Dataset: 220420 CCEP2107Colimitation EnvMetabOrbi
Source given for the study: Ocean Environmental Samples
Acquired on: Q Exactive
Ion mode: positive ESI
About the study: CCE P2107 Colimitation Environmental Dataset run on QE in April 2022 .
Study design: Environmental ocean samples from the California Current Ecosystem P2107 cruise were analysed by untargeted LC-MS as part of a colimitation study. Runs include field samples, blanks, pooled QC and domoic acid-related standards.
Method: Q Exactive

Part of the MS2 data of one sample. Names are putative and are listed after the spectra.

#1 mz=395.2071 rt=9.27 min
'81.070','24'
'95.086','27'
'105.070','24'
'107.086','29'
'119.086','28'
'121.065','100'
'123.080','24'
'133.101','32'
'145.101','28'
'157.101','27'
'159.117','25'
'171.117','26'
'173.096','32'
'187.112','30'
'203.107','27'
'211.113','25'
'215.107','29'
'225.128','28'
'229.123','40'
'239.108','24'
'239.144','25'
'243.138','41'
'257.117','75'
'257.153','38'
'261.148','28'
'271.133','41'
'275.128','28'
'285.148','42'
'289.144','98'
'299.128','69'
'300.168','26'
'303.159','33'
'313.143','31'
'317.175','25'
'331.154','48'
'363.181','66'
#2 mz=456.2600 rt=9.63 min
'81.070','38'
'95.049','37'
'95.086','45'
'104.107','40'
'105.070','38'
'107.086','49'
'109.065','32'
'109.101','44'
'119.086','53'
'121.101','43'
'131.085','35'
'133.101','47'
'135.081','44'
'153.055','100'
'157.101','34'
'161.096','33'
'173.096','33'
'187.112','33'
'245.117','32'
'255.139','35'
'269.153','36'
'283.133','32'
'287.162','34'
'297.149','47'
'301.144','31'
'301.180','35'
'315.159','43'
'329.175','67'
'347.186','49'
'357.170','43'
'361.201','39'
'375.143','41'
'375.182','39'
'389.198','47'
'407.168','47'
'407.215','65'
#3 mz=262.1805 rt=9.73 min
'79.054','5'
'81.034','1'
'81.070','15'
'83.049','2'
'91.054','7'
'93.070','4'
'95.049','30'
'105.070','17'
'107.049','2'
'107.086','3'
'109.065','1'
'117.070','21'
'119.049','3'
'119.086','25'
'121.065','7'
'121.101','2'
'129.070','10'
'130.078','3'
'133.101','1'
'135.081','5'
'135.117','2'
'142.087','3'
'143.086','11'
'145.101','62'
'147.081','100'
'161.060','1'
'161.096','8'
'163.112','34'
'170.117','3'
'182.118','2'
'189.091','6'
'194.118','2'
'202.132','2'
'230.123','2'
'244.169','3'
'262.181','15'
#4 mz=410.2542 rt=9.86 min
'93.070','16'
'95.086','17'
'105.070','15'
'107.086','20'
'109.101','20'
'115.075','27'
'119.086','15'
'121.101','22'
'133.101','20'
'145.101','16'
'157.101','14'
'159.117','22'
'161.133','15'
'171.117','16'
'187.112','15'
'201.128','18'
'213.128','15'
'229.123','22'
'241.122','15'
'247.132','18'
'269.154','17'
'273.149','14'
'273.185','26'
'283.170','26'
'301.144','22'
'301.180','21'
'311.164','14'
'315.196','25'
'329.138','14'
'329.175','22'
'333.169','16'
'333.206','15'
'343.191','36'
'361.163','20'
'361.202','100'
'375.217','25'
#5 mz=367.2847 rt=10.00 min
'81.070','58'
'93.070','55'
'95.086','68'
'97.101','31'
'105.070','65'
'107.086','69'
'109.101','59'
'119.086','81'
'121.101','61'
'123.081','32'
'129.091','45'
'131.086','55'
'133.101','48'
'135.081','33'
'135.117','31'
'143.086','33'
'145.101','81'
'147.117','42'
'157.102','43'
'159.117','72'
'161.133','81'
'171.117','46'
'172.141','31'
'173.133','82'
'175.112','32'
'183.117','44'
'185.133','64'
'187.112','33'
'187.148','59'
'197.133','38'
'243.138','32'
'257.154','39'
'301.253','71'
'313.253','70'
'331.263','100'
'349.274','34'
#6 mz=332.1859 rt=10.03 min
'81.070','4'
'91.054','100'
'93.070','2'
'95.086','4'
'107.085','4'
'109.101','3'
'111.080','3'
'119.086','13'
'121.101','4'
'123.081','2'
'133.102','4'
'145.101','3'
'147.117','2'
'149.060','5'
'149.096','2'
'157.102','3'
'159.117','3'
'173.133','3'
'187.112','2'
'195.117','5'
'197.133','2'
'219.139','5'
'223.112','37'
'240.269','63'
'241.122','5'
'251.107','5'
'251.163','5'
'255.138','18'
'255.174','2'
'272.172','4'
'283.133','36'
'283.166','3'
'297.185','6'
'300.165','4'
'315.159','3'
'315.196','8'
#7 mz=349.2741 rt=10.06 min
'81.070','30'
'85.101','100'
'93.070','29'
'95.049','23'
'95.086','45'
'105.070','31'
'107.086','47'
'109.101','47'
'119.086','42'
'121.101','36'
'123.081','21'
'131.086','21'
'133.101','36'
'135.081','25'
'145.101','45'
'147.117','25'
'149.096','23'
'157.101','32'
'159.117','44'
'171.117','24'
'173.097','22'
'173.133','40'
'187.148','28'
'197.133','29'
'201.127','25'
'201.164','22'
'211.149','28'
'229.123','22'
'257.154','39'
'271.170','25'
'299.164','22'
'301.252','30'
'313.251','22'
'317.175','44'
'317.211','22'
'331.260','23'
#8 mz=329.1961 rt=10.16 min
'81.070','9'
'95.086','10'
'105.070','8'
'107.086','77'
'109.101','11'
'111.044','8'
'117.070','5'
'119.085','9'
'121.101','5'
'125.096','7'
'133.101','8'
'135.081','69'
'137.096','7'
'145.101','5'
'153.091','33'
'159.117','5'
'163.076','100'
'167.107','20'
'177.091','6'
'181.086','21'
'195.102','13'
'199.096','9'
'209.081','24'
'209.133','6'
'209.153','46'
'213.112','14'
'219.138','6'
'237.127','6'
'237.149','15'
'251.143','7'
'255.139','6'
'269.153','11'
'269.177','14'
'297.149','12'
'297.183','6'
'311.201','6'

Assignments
1 (395.2071): Composition C21H31O7+; not identified further. This ion alone may not settle the call. Estimated probability 0.93.
Peak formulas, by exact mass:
  363.181 = C20H27O6+
  331.154 = C19H23O5+
  317.175 = C19H25O4+
  313.143 = C19H21O4+
  303.159 = C18H23O4+
  299.128 = C18H19O4+
  289.144 = C17H21O4+
  285.148 = C18H21O3+
  275.128 = C16H19O4+
  257.153 = C17H21O2+
  243.138 = C16H19O2+
  229.123 = C15H17O2+
  215.107 = C14H15O2+
  211.113 = C15H15O+
  203.107 = C13H15O2+
  187.112 = C13H15O+
  173.096 = C12H13O+
  171.117 = C13H15+
  159.117 = C12H15+
  157.101 = C12H13+
  145.101 = C11H13+
  133.101 = C10H13+
  123.080 = C8H11O+
  121.065 = C8H9O+
  119.086 = C9H11+
  107.086 = C8H11+
  105.070 = C8H9+
  95.086 = C7H11+
  81.070 = C6H9+
2 (456.2600): Composition C23H38NO8+; not identified further. Estimated probability 0.98.
Peak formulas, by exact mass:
  361.201 = C21H29O5+
  357.170 = C21H25O5+
  347.186 = C20H27O5+
  329.175 = C20H25O4+
  245.117 = C15H17O3+
  187.112 = C13H15O+
  173.096 = C12H13O+
  161.096 = C11H13O+
  157.101 = C12H13+
  153.055 = C8H9O3+
  135.081 = C9H11O+
  133.101 = C10H13+
  131.085 = C10H11+
  121.101 = C9H13+
  119.086 = C9H11+
  109.101 = C8H13+
  109.065 = C7H9O+
  107.086 = C8H11+
  105.070 = C8H9+
  95.086 = C7H11+
  95.049 = C6H7O+
  81.070 = C6H9+
3 (262.1805): Composition C16H24NO2+; not identified further.
Peak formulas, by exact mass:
  262.181 = precursor
  189.091 = C12H13O2+
  163.112 = C11H15O+
  161.096 = C11H13O+
  147.081 = C10H11O+
  145.101 = C11H13+
  143.086 = C11H11+
  135.081 = C9H11O+
  129.070 = C10H9+
  121.065 = C8H9O+
  119.086 = C9H11+
  117.070 = C9H9+
  105.070 = C8H9+
  95.049 = C6H7O+
  91.054 = C7H7+
  81.070 = C6H9+
  79.054 = C6H7+
4 (410.2542): C22H36NO6+; most likely C22H32O6 as [M+NH4]+. No structure assigned. Estimated probability 0.97.
Peak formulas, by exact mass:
  375.217 = C22H31O5+
  361.202 = C21H29O5+
  343.191 = C21H27O4+
  333.206 = C20H29O4+
  329.175 = C20H25O4+
  315.196 = C20H27O3+
  311.164 = C20H23O3+
  301.180 = C19H25O3+
  283.170 = C19H23O2+
  273.185 = C18H25O2+
  247.132 = C15H19O3+
  213.128 = C15H17O+
  201.128 = C14H17O+
  187.112 = C13H15O+
  171.117 = C13H15+
  161.133 = C12H17+
  159.117 = C12H15+
  157.101 = C12H13+
  145.101 = C11H13+
  133.101 = C10H13+
  121.101 = C9H13+
  119.086 = C9H11+
  115.075 = C6H11O2+
  109.101 = C8H13+
  107.086 = C8H11+
  105.070 = C8H9+
  95.086 = C7H11+
  93.070 = C7H9+
5 (367.2847): C22H39O4+; most likely C22H38O4 as [M+H]+. No structure assigned.
Peak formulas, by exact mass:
  349.274 = C22H37O3+
  331.263 = C22H35O2+
  313.253 = C22H33O+
  301.253 = C21H33O+
  197.133 = C15H17+
  187.148 = C14H19+
  187.112 = C13H15O+
  185.133 = C14H17+
  183.117 = C14H15+
  175.112 = C12H15O+
  173.133 = C13H17+
  171.117 = C13H15+
  161.133 = C12H17+
  159.117 = C12H15+
  157.102 = C12H13+
  147.117 = C11H15+
  145.101 = C11H13+
  143.086 = C11H11+
  135.117 = C10H15+
  135.081 = C9H11O+
  133.101 = C10H13+
  131.086 = C10H11+
  129.091 = C7H13O2+
  123.081 = C8H11O+
  121.101 = C9H13+
  119.086 = C9H11+
  109.101 = C8H13+
  107.086 = C8H11+
  105.070 = C8H9+
  97.101 = C7H13+
  95.086 = C7H11+
  93.070 = C7H9+
  81.070 = C6H9+
6 (332.1859): C19H26NO4+; most likely C19H22O4 as [M+NH4]+. No structure assigned. Estimated probability 0.98.
Peak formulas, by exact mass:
  283.133 = C18H19O3+
  255.138 = C17H19O2+
  251.107 = C17H15O2+
  241.122 = C16H17O2+
  223.112 = C16H15O+
  219.139 = C14H19O2+
  195.117 = C15H15+
  149.060 = C9H9O2+
  121.101 = C9H13+
  119.086 = C9H11+
  91.054 = C7H7+
  81.070 = C6H9+
7 (349.2741): Composition C22H37O3+; not identified further. Estimated probability 1.00. May be an in-source fragment of 5.
Peak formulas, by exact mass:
  301.252 = C21H33O+
  201.164 = C15H21+
  187.148 = C14H19+
  173.133 = C13H17+
  173.097 = C12H13O+
  171.117 = C13H15+
  159.117 = C12H15+
  157.101 = C12H13+
  149.096 = C10H13O+
  147.117 = C11H15+
  145.101 = C11H13+
  135.081 = C9H11O+
  133.101 = C10H13+
  131.086 = C10H11+
  123.081 = C8H11O+
  121.101 = C9H13+
  119.086 = C9H11+
  109.101 = C8H13+
  107.086 = C8H11+
  105.070 = C8H9+
  95.086 = C7H11+
  95.049 = C6H7O+
  93.070 = C7H9+
  85.101 = C6H13+
  81.070 = C6H9+
8 (329.1961): C17H29O6+; most likely C17H28O6 as [M+H]+. No structure assigned. Estimated probability 0.98.
Peak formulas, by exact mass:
  237.149 = C14H21O3+
  219.138 = C14H19O2+
  213.112 = C11H17O4+
  209.153 = C13H21O2+
  209.133 = C16H17+
  199.096 = C10H15O4+
  195.102 = C11H15O3+
  181.086 = C10H13O3+
  177.091 = C11H13O2+
  167.107 = C10H15O2+
  163.076 = C10H11O2+
  159.117 = C12H15+
  153.091 = C9H13O2+
  145.101 = C11H13+
  137.096 = C9H13O+
  135.081 = C9H11O+
  133.101 = C10H13+
  125.096 = C8H13O+
  121.101 = C9H13+
  119.085 = C9H11+
  117.070 = C9H9+
  111.044 = C6H7O2+
  109.101 = C8H13+
  107.086 = C8H11+
  105.070 = C8H9+
  95.086 = C7H11+
  81.070 = C6H9+
